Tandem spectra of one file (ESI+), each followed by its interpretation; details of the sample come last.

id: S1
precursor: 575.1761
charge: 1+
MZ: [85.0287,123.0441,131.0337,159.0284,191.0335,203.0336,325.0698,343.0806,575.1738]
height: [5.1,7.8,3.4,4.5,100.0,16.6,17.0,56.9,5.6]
annotation: ["C4H5O2+","C7H7O2+",null,"C6H7O5+","C10H7O4+","C11H7O4+","C18H13O6+","C18H15O7+","C28H31O13+ precursor"]
ID: Ion C28H31O13+, likely [M+H]+ of C28H30O13; structure open. Confidence 0.90. Retention time: 329 s.

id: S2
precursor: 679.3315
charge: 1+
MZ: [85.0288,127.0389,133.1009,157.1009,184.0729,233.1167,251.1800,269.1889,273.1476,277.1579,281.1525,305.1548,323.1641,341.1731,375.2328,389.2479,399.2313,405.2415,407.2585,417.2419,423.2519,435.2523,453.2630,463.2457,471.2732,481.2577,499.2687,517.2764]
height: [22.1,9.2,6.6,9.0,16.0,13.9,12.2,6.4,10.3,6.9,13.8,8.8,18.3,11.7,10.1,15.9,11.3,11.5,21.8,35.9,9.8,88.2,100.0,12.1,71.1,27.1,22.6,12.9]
annotation: ["C4H5O2+","C6H7O3+","C10H13+","C12H13+","C9H12O4+•","C14H17O3+","C19H23+","C19H25O+","C17H21O3+","C20H21O+","C19H21O2+","C21H21O2+","C21H23O3+",null,"C26H31O2+","C27H33O2+",null,"C27H33O3+","C27H35O3+",null,"C27H35O4+","C28H35O4+","C28H37O5+",null,"C28H39O6+","C29H37O6+","C29H39O7+",null]
ID: Ion formula C35H51O13+; adduct and structure open. Confidence 0.97. Retention time: 332 s.

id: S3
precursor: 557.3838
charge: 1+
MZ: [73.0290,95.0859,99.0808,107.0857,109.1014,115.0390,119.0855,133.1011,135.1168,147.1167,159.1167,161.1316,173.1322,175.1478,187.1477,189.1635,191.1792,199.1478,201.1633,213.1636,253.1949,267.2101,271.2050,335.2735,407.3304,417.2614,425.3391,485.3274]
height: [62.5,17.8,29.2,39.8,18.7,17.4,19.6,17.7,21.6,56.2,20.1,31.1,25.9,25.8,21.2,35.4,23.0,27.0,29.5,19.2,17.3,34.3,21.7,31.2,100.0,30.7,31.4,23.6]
annotation: ["C3H5O2+","C7H11+","C6H11O+","C8H11+","C8H13+","C5H7O3+","C9H11+","C10H13+","C10H15+","C11H15+","C12H15+",null,"C13H17+","C13H19+","C14H19+","C14H21+","C14H23+","C15H19+","C15H21+","C16H21+","C19H25+","C20H27+","C19H27O+","C25H35+","C29H43O+",null,null,"C30H45O5+ (loss of C4H8O)"]
ID: Ion formula C34H53O6+; adduct and structure open. Confidence 0.99. Retention time: 342 s.

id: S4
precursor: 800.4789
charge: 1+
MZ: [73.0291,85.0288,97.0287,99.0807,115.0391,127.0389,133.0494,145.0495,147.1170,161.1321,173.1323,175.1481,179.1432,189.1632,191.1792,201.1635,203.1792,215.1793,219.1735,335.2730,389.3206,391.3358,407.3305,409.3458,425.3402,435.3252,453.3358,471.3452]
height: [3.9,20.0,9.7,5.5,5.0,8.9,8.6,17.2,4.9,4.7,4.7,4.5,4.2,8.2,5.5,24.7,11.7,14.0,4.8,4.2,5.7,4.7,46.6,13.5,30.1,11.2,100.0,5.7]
annotation: [null,"C4H5O2+","C5H5O2+","C6H11O+","C5H7O3+","C6H7O3+","C5H9O4+","C6H9O4+","C11H15+","C12H17+","C13H17+","C13H19+","C12H19O+","C14H21+","C14H23+","C15H21+","C15H23+","C16H23+","C15H23O+","C25H35+","C29H41+","C29H43+","C29H43O+","C29H45O+","C29H45O2+","C30H43O2+","C30H45O3+","C30H47O4+"]
ID: Ion C41H70NO14+, likely [M+NH4]+ of C41H66O14; structure open. Confidence 0.97. Retention time: 342 s.

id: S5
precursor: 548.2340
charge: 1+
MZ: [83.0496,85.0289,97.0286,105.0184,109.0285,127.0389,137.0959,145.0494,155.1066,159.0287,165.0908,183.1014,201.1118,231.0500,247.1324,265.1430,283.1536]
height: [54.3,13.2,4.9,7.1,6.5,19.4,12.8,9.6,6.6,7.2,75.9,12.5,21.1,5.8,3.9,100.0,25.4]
annotation: ["C5H7O+","C4H5O2+","C5H5O2+","C3H5O4+","C6H5O2+","C6H7O3+","C9H13O+","C6H9O4+","C9H15O2+","C6H7O5+","C10H13O2+","C10H15O3+","C10H17O4+","C9H11O7+",null,"C15H21O4+","C15H23O5+"]
ID: Ion C24H38NO13+, likely [M+NH4]+ of C24H34O13; structure open. Confidence 1.00. Retention time: 353 s.

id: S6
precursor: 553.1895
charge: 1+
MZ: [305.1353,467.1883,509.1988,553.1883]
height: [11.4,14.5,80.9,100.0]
annotation: ["C15H22NaO5+","C21H32NaO10+ (loss of C3H2O3)","C23H34NaO11+ (loss of CO2)","C24H34NaO13+ precursor"]
ID: Ion C24H34NaO13+, likely [M+Na]+ of C24H34O13; structure open. Confidence 0.94. Retention time: 353 s.

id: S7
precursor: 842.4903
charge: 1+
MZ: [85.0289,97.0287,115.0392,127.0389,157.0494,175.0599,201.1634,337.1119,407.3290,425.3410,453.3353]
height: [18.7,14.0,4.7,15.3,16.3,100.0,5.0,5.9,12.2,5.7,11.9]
annotation: ["C4H5O2+","C5H5O2+","C5H7O3+","C6H7O3+","C7H9O4+","C7H11O5+","C15H21+","C13H21O10+",null,"C29H45O2+","C30H45O3+"]
ID: Ion C43H72NO15+, likely [M+NH4]+ of C43H68O15; structure open. Confidence 0.95. Retention time: 360 s.

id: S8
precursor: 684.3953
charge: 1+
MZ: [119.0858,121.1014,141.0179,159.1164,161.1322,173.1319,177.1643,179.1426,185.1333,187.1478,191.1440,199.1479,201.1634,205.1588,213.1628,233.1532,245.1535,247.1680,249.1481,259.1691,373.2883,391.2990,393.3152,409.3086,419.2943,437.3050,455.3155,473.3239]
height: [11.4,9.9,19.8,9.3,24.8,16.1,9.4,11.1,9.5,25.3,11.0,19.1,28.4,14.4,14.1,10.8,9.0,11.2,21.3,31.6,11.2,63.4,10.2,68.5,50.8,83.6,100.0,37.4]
annotation: ["C9H11+","C9H13+",null,"C12H15+","C12H17+","C13H17+","C13H21+",null,"C14H17+","C14H19+","C13H19O+","C15H19+","C15H21+","C14H21O+",null,"C15H21O2+","C16H21O2+",null,"C15H21O3+","C17H23O2+",null,null,"C28H41O+","C28H41O2+",null,null,"C29H43O4+",null]
ID: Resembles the [M+NH4]+ spectrum of Glucopyranose, 1-O-[(2alpha,3beta,5xi,9xi,18xi)-2,3,19,24-tetrahydroxy-24,28-dioxoolean-12-en-28-yl]- (CC1(C)CCC2(C(=O)OC3OC(CO)C(O)C(O)C3O)CCC3(C)C(=CCC4C5(C)CC(O)C(O)C(C)(C(=O)O)C5CCC43C)C2C1O, m/z 698.4110); the precursor differs by -CH2. (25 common, 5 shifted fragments) That gives C35H54O12 ([M+NH4]+). The formula is firmer than the structure. Retention time: 363 s.

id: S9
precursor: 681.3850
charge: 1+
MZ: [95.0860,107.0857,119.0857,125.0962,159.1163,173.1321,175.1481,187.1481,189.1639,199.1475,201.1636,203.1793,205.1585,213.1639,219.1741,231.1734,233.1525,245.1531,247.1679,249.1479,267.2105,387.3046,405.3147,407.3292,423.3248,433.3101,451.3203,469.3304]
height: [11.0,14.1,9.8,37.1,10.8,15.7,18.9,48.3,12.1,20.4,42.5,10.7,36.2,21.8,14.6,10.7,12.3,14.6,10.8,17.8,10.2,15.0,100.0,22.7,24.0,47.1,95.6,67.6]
annotation: ["C7H11+","C8H11+","C9H11+",null,"C12H15+","C13H17+","C13H19+","C14H19+","C14H21+","C15H19+","C15H21+","C15H23+","C14H21O+",null,null,null,null,null,null,"C15H21O3+",null,null,"C29H41O+",null,"C29H43O2+",null,"C30H43O3+","C30H45O4+"]
ID: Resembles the [M+H]+ spectrum of 3-(Hexopyranosyloxy)-2,6,23-trihydroxyolean-12-en-28-oic acid (CC1(C)CCC2(C(=O)O)CCC3(C)C(=CCC4C5(C)CC(O)C(OC6OC(CO)C(O)C(O)C6O)C(C)(CO)C5C(O)CC43C)C2C1, m/z 667.4052); the precursor differs by +O -H2. 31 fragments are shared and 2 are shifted. So [M+H]+ of C36H56O12. Treat the relationship as a lead only. Retention time: 367 s.

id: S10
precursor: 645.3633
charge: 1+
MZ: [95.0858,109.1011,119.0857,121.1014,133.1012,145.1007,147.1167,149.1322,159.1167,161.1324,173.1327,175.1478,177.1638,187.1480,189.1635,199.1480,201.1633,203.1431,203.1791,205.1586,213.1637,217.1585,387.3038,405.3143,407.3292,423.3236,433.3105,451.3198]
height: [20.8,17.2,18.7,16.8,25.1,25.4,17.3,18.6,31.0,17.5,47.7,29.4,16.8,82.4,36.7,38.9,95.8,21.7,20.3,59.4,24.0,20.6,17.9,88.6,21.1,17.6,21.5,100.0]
annotation: ["C7H11+","C8H13+","C9H11+","C9H13+","C10H13+","C11H13+","C11H15+","C11H17+","C12H15+","C12H17+","C13H17+","C13H19+","C13H21+","C14H19+","C14H21+","C15H19+","C15H21+","C14H19O+","C15H23+","C14H21O+","C16H21+","C15H21O+","C29H39+","C29H41O+","C29H43O+",null,"C30H41O2+","C30H43O3+"]
ID: Best ion formula, uncertain: C36H53O10+. Confidence 0.66. Retention time: 368 s.

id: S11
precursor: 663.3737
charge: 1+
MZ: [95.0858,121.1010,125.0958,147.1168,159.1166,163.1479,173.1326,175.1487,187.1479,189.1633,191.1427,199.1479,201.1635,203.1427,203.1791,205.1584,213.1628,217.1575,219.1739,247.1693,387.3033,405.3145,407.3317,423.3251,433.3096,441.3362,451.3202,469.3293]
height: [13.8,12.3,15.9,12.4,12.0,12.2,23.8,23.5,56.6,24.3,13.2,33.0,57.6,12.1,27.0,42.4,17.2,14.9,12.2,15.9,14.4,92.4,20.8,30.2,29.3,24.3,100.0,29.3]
annotation: ["C7H11+","C9H13+","C8H13O+","C11H15+","C12H15+","C12H19+","C13H17+","C13H19+","C14H19+","C14H21+","C13H19O+","C15H19+","C15H21+","C14H19O+","C15H23+","C14H21O+",null,null,"C15H23O+","C16H23O2+","C29H39+","C29H41O+","C29H43O+","C29H43O2+","C30H41O2+","C29H45O3+","C30H43O3+","C30H45O4+"]
ID: Ion formula C36H55O11+; adduct and structure open. Confidence 1.00. Retention time: 368 s.

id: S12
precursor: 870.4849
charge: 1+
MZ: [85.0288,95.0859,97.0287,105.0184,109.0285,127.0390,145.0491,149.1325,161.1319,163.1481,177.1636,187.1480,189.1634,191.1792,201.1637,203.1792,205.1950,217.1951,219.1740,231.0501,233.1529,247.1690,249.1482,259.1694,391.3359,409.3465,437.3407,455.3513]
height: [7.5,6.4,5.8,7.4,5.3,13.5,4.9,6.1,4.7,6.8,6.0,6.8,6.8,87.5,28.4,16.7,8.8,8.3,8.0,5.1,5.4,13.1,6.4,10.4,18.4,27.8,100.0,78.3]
annotation: ["C4H5O2+","C7H11+","C5H5O2+","C3H5O4+","C6H5O2+","C6H7O3+","C6H9O4+","C11H17+","C12H17+","C12H19+","C13H21+","C14H19+","C14H21+","C14H23+","C15H21+","C15H23+","C15H25+","C16H25+","C15H23O+","C9H11O7+","C15H21O2+","C16H23O2+","C15H21O3+","C17H23O2+","C29H43+","C29H45O+","C30H45O2+","C30H47O3+"]
ID: Ion C44H72NO16+, likely [M+NH4]+ of C44H68O16; structure open. Class: Prenol lipids. Confidence 0.97. Retention time: 371 s.

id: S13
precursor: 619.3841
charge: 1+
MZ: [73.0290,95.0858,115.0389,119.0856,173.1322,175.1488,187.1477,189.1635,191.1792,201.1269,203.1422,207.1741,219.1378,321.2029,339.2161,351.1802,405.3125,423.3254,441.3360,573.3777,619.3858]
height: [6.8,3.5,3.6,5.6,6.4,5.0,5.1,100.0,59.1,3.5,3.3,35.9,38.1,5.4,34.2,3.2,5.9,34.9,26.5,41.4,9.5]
annotation: ["C3H5O2+",null,null,"C9H11+","C13H17+","C13H19+","C14H19+","C14H21+","C14H23+",null,null,"C14H23O+","C14H19O2+",null,"C19H31O5+",null,null,"C29H43O2+","C29H45O3+","C34H53O7+ (loss of CH2O2)","C35H55O9+ precursor"]
ID: Ion formula C35H55O9+; adduct and structure open. Confidence 1.00. Retention time: 378 s.

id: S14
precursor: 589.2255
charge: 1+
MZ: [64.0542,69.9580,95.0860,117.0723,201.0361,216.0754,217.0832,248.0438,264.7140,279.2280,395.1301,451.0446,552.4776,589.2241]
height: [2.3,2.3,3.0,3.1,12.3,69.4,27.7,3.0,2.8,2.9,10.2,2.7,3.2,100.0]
annotation: [null,null,"C7H11+",null,"C6H10NaO6+","C11H13NaO3+•","C11H14NaO3+",null,null,null,"C17H24NaO9+",null,null,"C28H38NaO12+ precursor"]
ID: Ion formula C28H38NaO12+; adduct and structure open. Confidence 0.95. Retention time: 379 s.
Candidates for C28H38O12 [M+Na]+, with the chance of each: C=CCc1cc(OC)c(OC(c2cc(OC)c(OC)c(OC)c2)C(O)COC2OCC(O)C(O)C2O)c(OC)c1 (in silico): 0.09 | C=CCc1cc(OC)c(OC(C)C(OC2OC(CO)C(O)C(O)C2O)c2cc(OC)c(O)c(OC)c2)c(OC)c1: 0.08 | CC=Cc1cc(OC)c(OC(C)C(OC2OC(CO)C(O)C(O)C2O)c2cc(OC)c(O)c(OC)c2)c(OC)c1: 0.07 | C=CCc1cc(OC)c(OC(C)C(O)c2cc(OC)c(OC)c(OC3OC(CO)C(O)C(O)C3O)c2)c(OC)c1 (in silico): 0.04 | other: 0.72

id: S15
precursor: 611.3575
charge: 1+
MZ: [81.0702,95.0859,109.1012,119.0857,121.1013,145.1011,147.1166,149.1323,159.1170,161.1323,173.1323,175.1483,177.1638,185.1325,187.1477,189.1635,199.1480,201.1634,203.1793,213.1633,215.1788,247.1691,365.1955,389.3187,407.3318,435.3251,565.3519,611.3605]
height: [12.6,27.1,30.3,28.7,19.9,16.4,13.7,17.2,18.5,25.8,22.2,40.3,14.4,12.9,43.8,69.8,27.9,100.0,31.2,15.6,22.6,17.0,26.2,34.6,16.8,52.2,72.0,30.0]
annotation: ["C6H9+","C7H11+","C8H13+","C9H11+","C9H13+","C11H13+","C11H15+","C11H17+","C12H15+","C12H17+","C13H17+","C13H19+","C13H21+","C14H17+","C14H19+","C14H21+","C15H19+","C15H21+","C15H23+","C16H21+","C16H23+","C16H23O2+","C20H29O6+","C29H41+","C29H43O+","C30H43O2+","C35H49O6+ (loss of CH2O2)","C36H51O8+ precursor"]
ID: Ion formula C36H51O8+; adduct and structure open. Confidence 0.95. Retention time: 390 s.

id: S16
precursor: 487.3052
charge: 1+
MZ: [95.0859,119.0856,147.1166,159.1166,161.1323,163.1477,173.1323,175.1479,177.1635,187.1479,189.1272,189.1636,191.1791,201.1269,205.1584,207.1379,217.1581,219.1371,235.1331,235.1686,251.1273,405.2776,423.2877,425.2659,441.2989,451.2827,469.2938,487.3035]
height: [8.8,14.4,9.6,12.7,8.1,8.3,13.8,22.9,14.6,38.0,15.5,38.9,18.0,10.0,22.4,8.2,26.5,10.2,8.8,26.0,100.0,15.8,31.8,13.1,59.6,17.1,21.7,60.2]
annotation: ["C7H11+","C9H11+","C11H15+","C12H15+","C12H17+","C12H19+","C13H17+","C13H19+","C13H21+","C14H19+","C13H17O+","C14H21+","C14H23+","C14H17O+","C14H21O+","C13H19O2+","C15H21O+","C14H19O2+","C14H19O3+","C15H23O2+","C14H19O4+","C28H37O2+ (loss of CH6O4)","C28H39O3+ (loss of CH2O2 + H2O)",null,"C28H41O4+ (loss of CH2O2)","C29H39O4+ (loss of 2 H2O)","C29H41O5+ (loss of H2O)","C29H43O6+ precursor"]
ID: Ion formula C29H43O6+; adduct and structure open. Confidence 1.00. Retention time: 391 s.

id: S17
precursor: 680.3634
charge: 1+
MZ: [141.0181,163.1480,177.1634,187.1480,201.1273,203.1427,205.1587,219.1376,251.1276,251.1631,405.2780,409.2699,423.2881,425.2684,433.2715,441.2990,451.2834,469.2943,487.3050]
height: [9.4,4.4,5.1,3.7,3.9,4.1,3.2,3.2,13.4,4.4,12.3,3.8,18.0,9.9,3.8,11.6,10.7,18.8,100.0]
annotation: ["C6H5O4+","C12H19+","C13H21+",null,null,"C14H19O+",null,null,"C14H19O4+","C15H23O3+","C28H37O2+",null,"C28H39O3+","C27H37O4+",null,"C28H41O4+","C29H39O4+","C29H41O5+","C29H43O6+"]
ID: Ion C35H54NO12+, likely [M+NH4]+ of C35H50O12; structure open. Confidence 0.97. Retention time: 391 s.

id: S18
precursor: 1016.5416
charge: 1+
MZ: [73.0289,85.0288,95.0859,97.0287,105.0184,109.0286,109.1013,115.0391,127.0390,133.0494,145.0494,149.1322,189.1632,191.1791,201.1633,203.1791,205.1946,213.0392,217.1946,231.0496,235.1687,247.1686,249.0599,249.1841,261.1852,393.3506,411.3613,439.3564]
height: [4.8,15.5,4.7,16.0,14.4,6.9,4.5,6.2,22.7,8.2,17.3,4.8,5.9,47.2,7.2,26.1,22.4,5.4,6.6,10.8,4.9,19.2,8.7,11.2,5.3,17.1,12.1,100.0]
annotation: ["C3H5O2+","C4H5O2+","C7H11+","C5H5O2+","C3H5O4+","C6H5O2+","C8H13+","C5H7O3+","C6H7O3+","C5H9O4+","C6H9O4+","C11H17+","C14H21+","C14H23+","C15H21+","C15H23+","C15H25+","C9H9O6+","C16H25+","C9H11O7+","C15H23O2+","C16H23O2+","C9H13O8+","C16H25O2+","C17H25O2+","C29H45+","C29H47O+","C30H47O2+"]
ID: Ion C50H82NO20+, likely [M+NH4]+ of C50H78O20; structure open. Class: Prenol lipids. Confidence 0.98. Retention time: 392 s.

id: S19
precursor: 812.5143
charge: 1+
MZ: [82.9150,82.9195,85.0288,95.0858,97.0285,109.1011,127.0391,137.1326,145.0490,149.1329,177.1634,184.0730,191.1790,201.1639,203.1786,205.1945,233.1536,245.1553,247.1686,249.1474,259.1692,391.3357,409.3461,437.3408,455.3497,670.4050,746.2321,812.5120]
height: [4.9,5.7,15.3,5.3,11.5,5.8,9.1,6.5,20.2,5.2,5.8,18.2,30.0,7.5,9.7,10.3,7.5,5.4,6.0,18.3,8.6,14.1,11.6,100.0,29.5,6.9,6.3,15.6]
annotation: [null,null,"C4H5O2+","C7H11+","C5H5O2+","C8H13+","C6H7O3+","C10H17+","C6H9O4+","C11H17+","C13H21+","C9H12O4+•","C14H23+","C15H21+","C15H23+","C15H25+","C15H21O2+",null,"C16H23O2+",null,"C17H23O2+","C29H43+","C29H45O+","C30H45O2+",null,null,null,"C43H74NO13+ precursor"]
ID: Ion C43H74NO13+, likely [M+NH4]+ of C43H70O13; structure open. Confidence 0.95. Retention time: 413 s.

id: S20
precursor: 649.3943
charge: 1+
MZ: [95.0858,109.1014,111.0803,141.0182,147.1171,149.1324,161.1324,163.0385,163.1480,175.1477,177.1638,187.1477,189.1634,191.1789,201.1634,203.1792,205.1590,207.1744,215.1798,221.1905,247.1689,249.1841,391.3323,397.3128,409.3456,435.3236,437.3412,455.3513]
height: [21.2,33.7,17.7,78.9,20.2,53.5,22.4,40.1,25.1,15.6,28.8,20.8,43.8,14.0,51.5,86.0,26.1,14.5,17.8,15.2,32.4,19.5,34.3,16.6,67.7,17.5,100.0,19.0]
annotation: ["C7H11+","C8H13+","C7H11O+","C6H5O4+","C11H15+","C11H17+","C12H17+","C9H7O3+","C12H19+","C13H19+","C13H21+","C14H19+","C14H21+","C14H23+","C15H21+","C15H23+","C14H21O+","C14H23O+","C16H23+","C15H25O+","C16H23O2+","C16H25O2+",null,null,"C29H45O+",null,"C30H45O2+","C30H47O3+"]
ID: CC1(C)CCC2(C(=O)O)CCC3(C)C(=CCC4C5(C)CCC(OC6OC(C(=O)O)C(O)C(O)C6O)C(C)(CO)C5CCC43C)C2C1 or a close isomer (C36H56O10, [M+H]+). Class: Prenol lipids. Confidence 0.91. Retention time: 433 s.
Candidates for C36H56O10 [M+H]+, with the chance of each: CC1(C)CCC2(C(=O)O)CCC3(C)C(=CCC4C5(C)CCC(OC6OC(C(=O)O)C(O)C(O)C6O)C(C)(CO)C5CCC43C)C2C1: 0.48 | other: 0.52

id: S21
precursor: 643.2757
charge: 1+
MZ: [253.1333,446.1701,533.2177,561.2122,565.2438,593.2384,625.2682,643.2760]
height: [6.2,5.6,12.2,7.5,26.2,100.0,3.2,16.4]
annotation: ["C16H17N2O+","C25H24N3O5+",null,"C33H29N4O5+ (loss of C2H10O3)","C33H33N4O5+ (loss of C2H6O3)","C34H33N4O6+ (loss of CH6O2)",null,"C35H39N4O8+ precursor"]
ID: Ion C35H39N4O8+, likely [M+H]+ of C35H38N4O8; structure open. Confidence 0.98. Retention time: 467 s.

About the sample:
Organism: Ilex verticillata
MS platform: Orbitrap Fusion
Study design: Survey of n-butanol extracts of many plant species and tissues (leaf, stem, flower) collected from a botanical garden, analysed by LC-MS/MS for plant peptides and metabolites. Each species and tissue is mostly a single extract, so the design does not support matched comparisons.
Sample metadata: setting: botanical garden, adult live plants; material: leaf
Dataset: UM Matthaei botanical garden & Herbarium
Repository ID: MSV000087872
